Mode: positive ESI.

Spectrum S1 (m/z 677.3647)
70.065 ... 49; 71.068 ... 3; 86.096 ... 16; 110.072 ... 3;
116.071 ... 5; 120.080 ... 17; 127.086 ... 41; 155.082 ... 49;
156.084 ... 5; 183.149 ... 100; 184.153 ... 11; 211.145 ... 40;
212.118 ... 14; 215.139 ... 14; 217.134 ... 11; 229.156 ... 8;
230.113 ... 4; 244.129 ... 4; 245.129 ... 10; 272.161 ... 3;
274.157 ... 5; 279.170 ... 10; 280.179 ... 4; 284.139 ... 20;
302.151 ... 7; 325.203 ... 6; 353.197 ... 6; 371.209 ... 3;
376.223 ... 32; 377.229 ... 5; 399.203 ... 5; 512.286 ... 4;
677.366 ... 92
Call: Ion C36H49N6O7+, likely [M+H]+ of C36H48N6O7; structure open. Likely class: Polypeptides. Eluted at 415 s.
Ranked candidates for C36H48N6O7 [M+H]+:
- CC(C)CC(NC(=O)C1CCCN1C(=O)C(Cc1ccccc1)NC(=O)C1CCCN1C(=O)CN)C(=O)NC(Cc1ccccc1)C(=O)O (in silico), p=0.11
- CCC(C)C(NC(=O)C1CCCN1C(=O)C(Cc1ccccc1)NC(=O)C1CCCN1C(=O)CN)C(=O)NC(Cc1ccccc1)C(=O)O (in silico), p=0.05
- not listed, p=0.84

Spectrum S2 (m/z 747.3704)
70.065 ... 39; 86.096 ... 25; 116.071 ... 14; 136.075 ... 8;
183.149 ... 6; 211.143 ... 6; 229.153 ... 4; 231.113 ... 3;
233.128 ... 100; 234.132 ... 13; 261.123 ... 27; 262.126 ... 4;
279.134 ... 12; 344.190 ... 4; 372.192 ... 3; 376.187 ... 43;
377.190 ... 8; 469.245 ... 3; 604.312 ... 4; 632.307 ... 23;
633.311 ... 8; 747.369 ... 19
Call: Ion C39H51N6O9+, likely [M+H]+ of C39H50N6O9; structure open. Eluted at 416 s.
Ranked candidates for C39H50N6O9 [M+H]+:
- CC(C)CC(NC(=O)C(Cc1ccccc1)NC(=O)C1CCC(=O)N1)C(=O)N1CCCC1C(=O)NC(Cc1ccc(O)cc1)C(=O)N1CCCC1C(=O)O (in silico), p=0.16
- not listed, p=0.84

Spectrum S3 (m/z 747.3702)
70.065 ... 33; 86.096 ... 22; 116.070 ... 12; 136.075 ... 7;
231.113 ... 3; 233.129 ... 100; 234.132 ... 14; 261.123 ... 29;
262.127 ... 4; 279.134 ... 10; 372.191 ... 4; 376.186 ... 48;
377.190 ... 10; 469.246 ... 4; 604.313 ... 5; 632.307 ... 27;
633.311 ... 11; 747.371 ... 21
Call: Assigned ions: 376.186 C19H26N3O5+, 233.129 C13H17N2O2+. Ion C39H51N6O9+, likely [M+H]+ of C39H50N6O9; structure open. Likely class: Polypeptides. Eluted at 418 s.
Ranked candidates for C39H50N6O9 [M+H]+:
- CC(C)CC(NC(=O)C(Cc1ccccc1)NC(=O)C1CCC(=O)N1)C(=O)N1CCCC1C(=O)NC(Cc1ccc(O)cc1)C(=O)N1CCCC1C(=O)O (in silico), p=0.16
- not listed, p=0.84

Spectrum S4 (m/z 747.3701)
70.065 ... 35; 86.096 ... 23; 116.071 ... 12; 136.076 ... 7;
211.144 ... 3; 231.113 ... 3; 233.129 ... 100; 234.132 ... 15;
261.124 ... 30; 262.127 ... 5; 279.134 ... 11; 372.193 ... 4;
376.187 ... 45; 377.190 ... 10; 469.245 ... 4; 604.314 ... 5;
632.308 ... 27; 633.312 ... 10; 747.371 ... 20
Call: Assigned ions: 376.187 C19H26N3O5+, 261.124 C14H17N2O3+, 233.129 C13H17N2O2+, 70.065 C4H8N+. Ion C39H51N6O9+, likely [M+H]+ of C39H50N6O9; structure open. Likely class: Polypeptides. Eluted at 420 s.
Ranked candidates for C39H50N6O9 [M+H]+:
- CC(C)CC(NC(=O)C(Cc1ccccc1)NC(=O)C1CCC(=O)N1)C(=O)N1CCCC1C(=O)NC(Cc1ccc(O)cc1)C(=O)N1CCCC1C(=O)O (in silico), p=0.16
- not listed, p=0.84

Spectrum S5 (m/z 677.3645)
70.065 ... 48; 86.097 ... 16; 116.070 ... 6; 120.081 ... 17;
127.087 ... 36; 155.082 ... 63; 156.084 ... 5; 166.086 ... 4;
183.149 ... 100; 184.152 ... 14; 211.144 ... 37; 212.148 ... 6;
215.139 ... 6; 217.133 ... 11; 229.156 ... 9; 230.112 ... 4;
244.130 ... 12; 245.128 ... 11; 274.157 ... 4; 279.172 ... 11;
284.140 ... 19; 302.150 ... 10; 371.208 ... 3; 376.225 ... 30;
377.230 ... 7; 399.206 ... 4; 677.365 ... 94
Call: Main product ions: 245.128 C14H17N2O2+, 244.130 C10H18N3O4+, 155.082 C7H11N2O2+, 127.087 C6H11N2O+, 86.097 C5H12N+, 70.065 C4H8N+. Ion C36H49N6O7+, likely [M+H]+ of C36H48N6O7; structure open. Likely class: Polypeptides. Eluted at 420 s.
Ranked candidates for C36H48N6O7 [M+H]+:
- CC(C)CC(NC(=O)C1CCCN1C(=O)C(Cc1ccccc1)NC(=O)C1CCCN1C(=O)CN)C(=O)NC(Cc1ccccc1)C(=O)O (in silico), p=0.11
- CCC(C)C(NC(=O)C1CCCN1C(=O)C(Cc1ccccc1)NC(=O)C1CCCN1C(=O)CN)C(=O)NC(Cc1ccccc1)C(=O)O (in silico), p=0.05
- not listed, p=0.84

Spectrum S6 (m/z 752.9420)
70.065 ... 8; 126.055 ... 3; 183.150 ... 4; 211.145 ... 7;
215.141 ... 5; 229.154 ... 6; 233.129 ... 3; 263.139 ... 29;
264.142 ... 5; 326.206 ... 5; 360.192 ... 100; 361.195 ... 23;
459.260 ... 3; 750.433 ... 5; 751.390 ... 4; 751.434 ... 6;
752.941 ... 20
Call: Unassigned. Eluted at 424 s.

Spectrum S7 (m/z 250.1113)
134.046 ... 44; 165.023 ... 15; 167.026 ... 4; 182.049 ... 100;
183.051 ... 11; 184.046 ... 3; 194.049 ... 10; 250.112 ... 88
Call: Ion C11H16N5S+, likely [M+H]+ of C11H15N5S; structure open. Likely class: Imidazopyrimidines. Eluted at 427 s.
Ranked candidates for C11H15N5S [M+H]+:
- N-(3-methylbut-2-enyl)-2-methylsulfanyl-7H-purin-6-amine, CSc1nc(NCC=C(C)C)c2[nH]cnc2n1, p=0.34
- not listed, p=0.66

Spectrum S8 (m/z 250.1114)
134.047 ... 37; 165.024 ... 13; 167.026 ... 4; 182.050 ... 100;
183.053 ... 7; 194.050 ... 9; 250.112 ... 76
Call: Ion C11H16N5S+, likely [M+H]+ of C11H15N5S; structure open. Likely class: Imidazopyrimidines. Eluted at 430 s.
Ranked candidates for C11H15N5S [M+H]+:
- N-(3-methylbut-2-enyl)-2-methylsulfanyl-7H-purin-6-amine, CSc1nc(NCC=C(C)C)c2[nH]cnc2n1, p=0.34
- not listed, p=0.66

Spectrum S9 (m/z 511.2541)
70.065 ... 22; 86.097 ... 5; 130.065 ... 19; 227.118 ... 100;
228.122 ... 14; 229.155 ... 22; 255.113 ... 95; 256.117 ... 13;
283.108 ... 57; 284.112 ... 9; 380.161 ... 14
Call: Ion C27H35N4O6+, likely [M+H]+ of C27H34N4O6; structure open. Eluted at 430 s.

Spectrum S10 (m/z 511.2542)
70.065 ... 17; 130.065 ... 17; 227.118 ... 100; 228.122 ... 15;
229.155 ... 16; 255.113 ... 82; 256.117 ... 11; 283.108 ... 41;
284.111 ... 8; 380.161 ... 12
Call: Fragments: 283.108 C16H15N2O3+, 255.113 C15H15N2O2+, 227.118 C14H15N2O+, 130.065 C9H8N+, 70.065 C4H8N+. Ion C27H35N4O6+, likely [M+H]+ of C27H34N4O6; structure open. Eluted at 431 s.

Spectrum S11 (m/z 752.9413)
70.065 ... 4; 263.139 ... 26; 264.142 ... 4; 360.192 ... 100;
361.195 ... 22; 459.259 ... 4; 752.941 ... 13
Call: Unassigned. Eluted at 438 s.

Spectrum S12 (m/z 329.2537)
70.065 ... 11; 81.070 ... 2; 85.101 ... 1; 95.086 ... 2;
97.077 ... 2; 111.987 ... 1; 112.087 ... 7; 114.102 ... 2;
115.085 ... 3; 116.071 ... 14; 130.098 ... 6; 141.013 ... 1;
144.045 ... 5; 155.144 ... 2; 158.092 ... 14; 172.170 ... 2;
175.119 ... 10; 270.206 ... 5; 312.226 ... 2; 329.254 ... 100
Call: Fragments: 175.119 C6H15N4O2+, 158.092 C6H12N3O2+, 116.071 C5H10NO2+, 70.065 C4H8N+. [M+H]+ of C10:0 N-Acyl Arginine (C16H32N4O3); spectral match. CCCCCCCCCC(=O)NC(CCCN=C(N)N)C(=O)O Isomers are not excluded. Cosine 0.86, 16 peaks. Eluted at 438 s.

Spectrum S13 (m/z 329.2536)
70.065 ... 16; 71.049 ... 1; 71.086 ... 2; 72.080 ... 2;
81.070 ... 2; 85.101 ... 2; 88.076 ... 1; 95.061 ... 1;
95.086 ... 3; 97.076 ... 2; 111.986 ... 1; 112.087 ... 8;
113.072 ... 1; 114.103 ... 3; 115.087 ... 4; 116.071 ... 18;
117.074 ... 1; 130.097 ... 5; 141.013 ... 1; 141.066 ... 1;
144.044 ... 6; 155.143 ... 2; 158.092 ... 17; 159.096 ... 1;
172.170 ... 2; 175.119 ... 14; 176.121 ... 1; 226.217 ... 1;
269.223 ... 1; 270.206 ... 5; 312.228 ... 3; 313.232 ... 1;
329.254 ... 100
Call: Fragment formulas: 175.119 C6H15N4O2+, 158.092 C6H12N3O2+, 116.071 C5H10NO2+, 70.065 C4H8N+. Putatively C10:0 N-Acyl Arginine (C16H32N4O3, [M+H]+): CCCCCCCCCC(=O)NC(CCCN=C(N)N)C(=O)O Stereochemistry is not determined. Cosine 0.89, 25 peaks. Eluted at 441 s.

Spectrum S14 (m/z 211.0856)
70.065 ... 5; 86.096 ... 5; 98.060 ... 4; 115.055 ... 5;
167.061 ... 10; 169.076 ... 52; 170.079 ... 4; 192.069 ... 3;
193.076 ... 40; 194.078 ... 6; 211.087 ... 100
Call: [M+H]+ of C13H10N2O: 1-acetyl beta carboline, CC(=O)c1nccc2c1[nH]c1ccccc12. Likely class: Harmala alkaloids. Eluted at 453 s.
Ranked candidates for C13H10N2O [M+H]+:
- 1-acetyl beta carboline, CC(=O)c1nccc2c1[nH]c1ccccc12, p=0.94
- not listed, p=0.06

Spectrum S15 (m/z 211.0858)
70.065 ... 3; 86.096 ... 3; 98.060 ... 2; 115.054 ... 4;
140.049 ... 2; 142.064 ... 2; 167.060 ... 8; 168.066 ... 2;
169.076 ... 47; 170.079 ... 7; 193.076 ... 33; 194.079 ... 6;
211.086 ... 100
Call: [M+H]+ of C13H10N2O: 1-acetyl beta carboline, CC(=O)c1nccc2c1[nH]c1ccccc12. Likely class: Harmala alkaloids. Eluted at 455 s.
Ranked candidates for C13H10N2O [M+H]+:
- 1-acetyl beta carboline, CC(=O)c1nccc2c1[nH]c1ccccc12, p=0.94
- not listed, p=0.06

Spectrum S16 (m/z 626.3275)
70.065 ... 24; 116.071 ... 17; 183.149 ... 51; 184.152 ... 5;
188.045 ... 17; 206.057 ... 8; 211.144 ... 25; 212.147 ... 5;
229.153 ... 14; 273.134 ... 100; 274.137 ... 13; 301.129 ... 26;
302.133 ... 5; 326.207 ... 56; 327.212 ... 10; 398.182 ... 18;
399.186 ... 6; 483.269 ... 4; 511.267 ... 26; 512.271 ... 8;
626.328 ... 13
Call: Ion C31H44N7O7+, likely [M+H]+ of C31H43N7O7; structure open. Likely class: Carboxylic acids and derivatives. Eluted at 473 s.

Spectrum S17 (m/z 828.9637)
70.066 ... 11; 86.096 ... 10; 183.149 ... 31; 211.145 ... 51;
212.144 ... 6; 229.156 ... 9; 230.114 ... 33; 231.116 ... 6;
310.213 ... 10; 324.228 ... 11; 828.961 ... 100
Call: Unknown. Eluted at 480 s.

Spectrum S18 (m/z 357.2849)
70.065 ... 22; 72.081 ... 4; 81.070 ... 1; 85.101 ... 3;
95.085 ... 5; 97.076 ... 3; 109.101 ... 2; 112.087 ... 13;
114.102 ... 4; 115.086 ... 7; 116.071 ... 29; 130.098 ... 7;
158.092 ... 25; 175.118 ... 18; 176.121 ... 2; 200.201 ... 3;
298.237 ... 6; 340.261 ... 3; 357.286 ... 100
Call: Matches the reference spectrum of Arg-C12:0. Formula C18H36N4O3, ion [M+H]+, structure C(CN=C(N)N)CC(NC(=O)CCCCCCCCCCC)C(=O)O. Chain isomers are possible. Belongs to Organic acids and derivatives / Carboxylic acids and derivatives. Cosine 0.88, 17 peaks. Eluted at 539 s.

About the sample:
Organism: Burkholderia
Instrument: impact
Sample metadata: medium: LB; extract: solid-phase extraction; time: 24 h; strain: Burkholderia multivorans CF-2
Dataset: Burkholderia trimethoprim LB
